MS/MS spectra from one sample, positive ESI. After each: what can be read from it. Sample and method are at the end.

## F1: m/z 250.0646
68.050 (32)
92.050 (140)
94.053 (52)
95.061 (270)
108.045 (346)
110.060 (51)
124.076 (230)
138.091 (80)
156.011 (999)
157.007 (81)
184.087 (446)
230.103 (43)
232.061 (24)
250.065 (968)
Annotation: [M+H]+, C11H11N3O2S, Nc1ccc(S(=O)(=O)Nc2ccccn2)cc1, Sulfapyridine [level 2] Isomers are not excluded. (Benzenoids > Benzene and substituted derivatives). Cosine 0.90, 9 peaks. Eluted at 168 s.
Peak assignments: 250.065 C11H12N3O2S+ precursor; 184.087 C11H10N3+; 157.007 C5H5N2O2S+; 156.011 C6H6NO2S+; 108.045 C6H6NO+; 95.061 C5H7N2+; 92.050 C6H6N+

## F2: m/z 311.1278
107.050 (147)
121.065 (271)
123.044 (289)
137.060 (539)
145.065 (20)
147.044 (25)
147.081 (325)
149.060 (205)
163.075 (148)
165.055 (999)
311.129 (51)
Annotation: Composition C19H19O4+; not identified further. Eluted at 213 s.
Peak assignments: 311.129 C19H19O4+ precursor; 165.055 C9H9O3+; 163.075 C10H11O2+; 149.060 C9H9O2+; 147.081 C10H11O+; 137.060 C8H9O2+; 123.044 C7H7O2+; 121.065 C8H9O+; 107.050 C7H7O+

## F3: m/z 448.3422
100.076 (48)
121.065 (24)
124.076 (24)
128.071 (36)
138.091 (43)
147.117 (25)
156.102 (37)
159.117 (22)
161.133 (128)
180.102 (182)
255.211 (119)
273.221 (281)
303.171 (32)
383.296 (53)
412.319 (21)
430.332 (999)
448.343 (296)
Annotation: Composition C27H46NO4+; not identified further. Likely class: Steroids and steroid derivatives. Eluted at 220 s.
Peak assignments: 448.343 C27H46NO4+ precursor; 430.332 C27H44NO3+; 383.296 C26H39O2+; 273.221 C19H29O+; 255.211 C19H27+; 180.102 C10H14NO2+; 161.133 C12H17+; 138.091 C8H12NO+; 100.076 C5H10NO+

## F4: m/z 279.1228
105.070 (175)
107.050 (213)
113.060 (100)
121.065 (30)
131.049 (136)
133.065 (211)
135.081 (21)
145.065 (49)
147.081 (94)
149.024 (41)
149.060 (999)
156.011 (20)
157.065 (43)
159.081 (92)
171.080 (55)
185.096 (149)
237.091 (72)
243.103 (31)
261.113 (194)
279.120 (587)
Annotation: Unknown. Eluted at 206 s.

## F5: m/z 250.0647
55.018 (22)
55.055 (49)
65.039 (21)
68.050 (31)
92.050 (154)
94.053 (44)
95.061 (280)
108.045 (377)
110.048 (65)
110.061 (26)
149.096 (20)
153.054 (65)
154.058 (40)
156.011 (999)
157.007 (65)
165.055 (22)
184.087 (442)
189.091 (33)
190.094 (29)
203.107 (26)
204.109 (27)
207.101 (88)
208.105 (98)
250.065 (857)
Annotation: [M+H]+, C11H11N3O2S, Nc1ccc(S(=O)(=O)Nc2ccccn2)cc1, Sulfapyridine [level 2]. Belongs to Benzenoids / Benzene and substituted derivatives. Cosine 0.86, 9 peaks. Eluted at 192 s.
Peak assignments: 250.065 C11H12N3O2S+ precursor; 184.087 C11H10N3+; 157.007 C5H5N2O2S+; 156.011 C6H6NO2S+; 108.045 C6H6NO+; 95.061 C5H7N2+; 92.050 C6H6N+; 65.039 C5H5+

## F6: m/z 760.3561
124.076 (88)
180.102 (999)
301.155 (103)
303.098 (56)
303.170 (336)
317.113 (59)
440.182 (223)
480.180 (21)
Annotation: No confident match or formula. Eluted at 189 s.

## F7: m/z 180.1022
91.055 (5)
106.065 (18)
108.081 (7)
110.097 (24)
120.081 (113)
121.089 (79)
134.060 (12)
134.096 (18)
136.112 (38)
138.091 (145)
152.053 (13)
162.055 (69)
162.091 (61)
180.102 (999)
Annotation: Composition C10H14NO2+; not identified further. Eluted at 175 s.
Peak assignments: 180.102 C10H14NO2+ precursor; 162.091 C10H12NO+; 138.091 C8H12NO+; 136.112 C9H14N+; 134.096 C9H12N+; 134.060 C8H8NO+; 121.089 C8H11N+•; 120.081 C8H10N+; 110.097 C7H12N+; 108.081 C7H10N+; 106.065 C7H8N+

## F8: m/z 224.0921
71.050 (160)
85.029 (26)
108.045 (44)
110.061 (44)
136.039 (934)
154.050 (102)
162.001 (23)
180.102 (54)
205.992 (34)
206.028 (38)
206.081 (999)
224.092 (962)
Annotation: Likely formula C11H13NO4 ([M+H]+, ion C11H14NO4+). Likely class: Benzene and substituted derivatives. Eluted at 178 s.
Peak assignments: 224.092 C11H14NO4+ precursor; 206.081 C11H12NO3+; 180.102 C10H14NO2+; 154.050 C7H8NO3+; 136.039 C7H6NO2+; 110.061 C6H8NO+; 108.045 C6H6NO+; 71.050 C4H7O+
Candidates for C11H13NO4 [M+H]+, with the chance of each: 5-(butanoylamino)-2-hydroxybenzoic acid, CCCC(=O)Nc1ccc(O)c(C(=O)O)c1 (0.47); 2-hydroxy-5-(2-methylpropanoylamino)benzoic acid, CC(C)C(=O)Nc1ccc(O)c(C(=O)O)c1 (0.07); none of these (0.46)

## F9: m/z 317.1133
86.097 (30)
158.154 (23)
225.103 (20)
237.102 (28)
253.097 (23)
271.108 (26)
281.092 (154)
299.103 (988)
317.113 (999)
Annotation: Composition C16H17N2O5+; not identified further. Eluted at 157 s.
Peak assignments: 317.113 C16H17N2O5+ precursor; 299.103 C16H15N2O4+; 281.092 C16H13N2O3+

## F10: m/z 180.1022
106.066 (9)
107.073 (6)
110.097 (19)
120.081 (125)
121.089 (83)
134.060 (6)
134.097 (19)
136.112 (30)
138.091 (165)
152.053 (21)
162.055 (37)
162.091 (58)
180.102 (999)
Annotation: Composition C10H14NO2+; not identified further. Eluted at 191 s.
Peak assignments: 180.102 C10H14NO2+ precursor; 162.091 C10H12NO+; 138.091 C8H12NO+; 136.112 C9H14N+; 134.097 C9H12N+; 121.089 C8H11N+•; 120.081 C8H10N+; 110.097 C7H12N+; 106.066 C7H8N+

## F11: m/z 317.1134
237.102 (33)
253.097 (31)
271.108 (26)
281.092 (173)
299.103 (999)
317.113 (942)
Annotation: Composition C16H17N2O5+; not identified further. Eluted at 197 s.
Peak assignments: 317.113 C16H17N2O5+ precursor; 299.103 C16H15N2O4+; 281.092 C16H13N2O3+

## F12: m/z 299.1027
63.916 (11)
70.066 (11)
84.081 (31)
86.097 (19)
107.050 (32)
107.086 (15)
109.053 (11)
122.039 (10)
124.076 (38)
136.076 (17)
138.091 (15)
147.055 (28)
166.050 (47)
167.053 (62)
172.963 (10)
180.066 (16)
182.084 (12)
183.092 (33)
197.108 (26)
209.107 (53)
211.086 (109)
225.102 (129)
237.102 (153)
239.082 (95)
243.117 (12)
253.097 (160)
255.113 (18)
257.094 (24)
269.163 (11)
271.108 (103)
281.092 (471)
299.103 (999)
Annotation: Composition C16H15N2O4+; not identified further. Eluted at 171 s.
Peak assignments: 299.103 C16H15N2O4+ precursor; 281.092 C16H13N2O3+; 271.108 C15H15N2O3+; 253.097 C15H13N2O2+; 239.082 C14H11N2O2+; 237.102 C15H13N2O+; 225.102 C14H13N2O+; 211.086 C13H11N2O+; 209.107 C14H13N2+; 197.108 C13H13N2+; 183.092 C12H11N2+; 166.050 C8H8NO3+; 147.055 C8H7N2O+; 124.076 C7H10NO+; 107.050 C7H7O+

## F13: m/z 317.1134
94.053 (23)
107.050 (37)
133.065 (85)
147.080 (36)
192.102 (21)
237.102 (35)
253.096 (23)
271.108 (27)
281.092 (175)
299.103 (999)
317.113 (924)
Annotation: Composition C16H17N2O5+; not identified further. Eluted at 212 s.
Peak assignments: 317.113 C16H17N2O5+ precursor; 299.103 C16H15N2O4+; 281.092 C16H13N2O3+; 133.065 C9H9O+

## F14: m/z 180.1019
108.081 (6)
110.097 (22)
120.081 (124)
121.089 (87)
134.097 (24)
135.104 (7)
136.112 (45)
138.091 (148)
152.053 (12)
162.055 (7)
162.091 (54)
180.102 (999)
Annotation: Composition C10H14NO2+; not identified further. May be an in-source fragment. Eluted at 222 s.
Peak assignments: 180.102 C10H14NO2+ precursor; 162.091 C10H12NO+; 138.091 C8H12NO+; 136.112 C9H14N+; 134.097 C9H12N+; 121.089 C8H11N+•; 120.081 C8H10N+; 110.097 C7H12N+; 108.081 C7H10N+

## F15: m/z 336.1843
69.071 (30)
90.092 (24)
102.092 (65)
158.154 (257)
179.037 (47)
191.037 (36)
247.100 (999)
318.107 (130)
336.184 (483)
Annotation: C18H26ClN3O, seen as [M+H]+. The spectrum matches Hydroxychloroquine, CCN(CCO)CCCC(C)Nc1ccnc2cc(Cl)ccc12 (MSI level 2). Regioisomers cannot be ruled out by MS2. Class: Quinolines and derivatives. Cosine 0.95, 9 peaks. Eluted at 179 s.
Peak assignments: 336.184 C18H27ClN3O+ precursor; 247.100 C14H16ClN2+; 191.037 C10H8ClN2+; 179.037 C9H8ClN2+; 158.154 C9H20NO+; 102.092 C5H12NO+; 90.092 C4H12NO+; 69.071 C5H9+

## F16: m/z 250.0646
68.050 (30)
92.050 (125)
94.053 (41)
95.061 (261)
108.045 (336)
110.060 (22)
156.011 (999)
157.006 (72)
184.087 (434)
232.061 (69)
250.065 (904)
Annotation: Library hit: Sulfapyridine; C11H11N3O2S; [M+H]+; c1cccnc1NS(=O)(=O)c1ccc(N)cc1. Compound class: Benzene and substituted derivatives. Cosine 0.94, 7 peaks. Eluted at 149 s.
Peak assignments: 250.065 C11H12N3O2S+ precursor; 184.087 C11H10N3+; 157.006 C5H5N2O2S+; 156.011 C6H6NO2S+; 108.045 C6H6NO+; 95.061 C5H7N2+; 92.050 C6H6N+

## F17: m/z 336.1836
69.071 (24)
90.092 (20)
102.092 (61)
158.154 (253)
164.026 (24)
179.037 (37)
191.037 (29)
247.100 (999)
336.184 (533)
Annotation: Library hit: Hydroxychloroquine; C18H26ClN3O; [M+H]+; CCN(CCO)CCCC(C)Nc1ccnc2cc(Cl)ccc12. (Organoheterocyclic compounds > Quinolines and derivatives). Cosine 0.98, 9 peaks. Eluted at 195 s.
Peak assignments: 336.184 C18H27ClN3O+ precursor; 247.100 C14H16ClN2+; 191.037 C10H8ClN2+; 179.037 C9H8ClN2+; 164.026 C9H7ClN+; 158.154 C9H20NO+; 102.092 C5H12NO+; 90.092 C4H12NO+; 69.071 C5H9+

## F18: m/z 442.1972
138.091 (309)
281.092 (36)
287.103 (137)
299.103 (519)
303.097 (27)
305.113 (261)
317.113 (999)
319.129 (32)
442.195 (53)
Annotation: Tentative composition C23H28N3O6+. Eluted at 198 s.
Peak assignments: 442.195 C23H28N3O6+ precursor; 317.113 C16H17N2O5+; 305.113 C15H17N2O5+; 299.103 C16H15N2O4+; 287.103 C15H15N2O4+; 138.091 C8H12NO+

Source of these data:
Organism: Homo sapiens
Mass spectrometer: Q Exactive
Study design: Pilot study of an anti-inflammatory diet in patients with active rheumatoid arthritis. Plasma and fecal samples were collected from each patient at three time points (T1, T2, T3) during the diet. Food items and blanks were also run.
Sample metadata: material: feces; clinical group: rheumatoid arthritis; extract: methanol-water (1:1); method: C18 reverse phase, ESI positive, Q Exactive; time: visit T1; treatment: anti-inflammatory diet
Title: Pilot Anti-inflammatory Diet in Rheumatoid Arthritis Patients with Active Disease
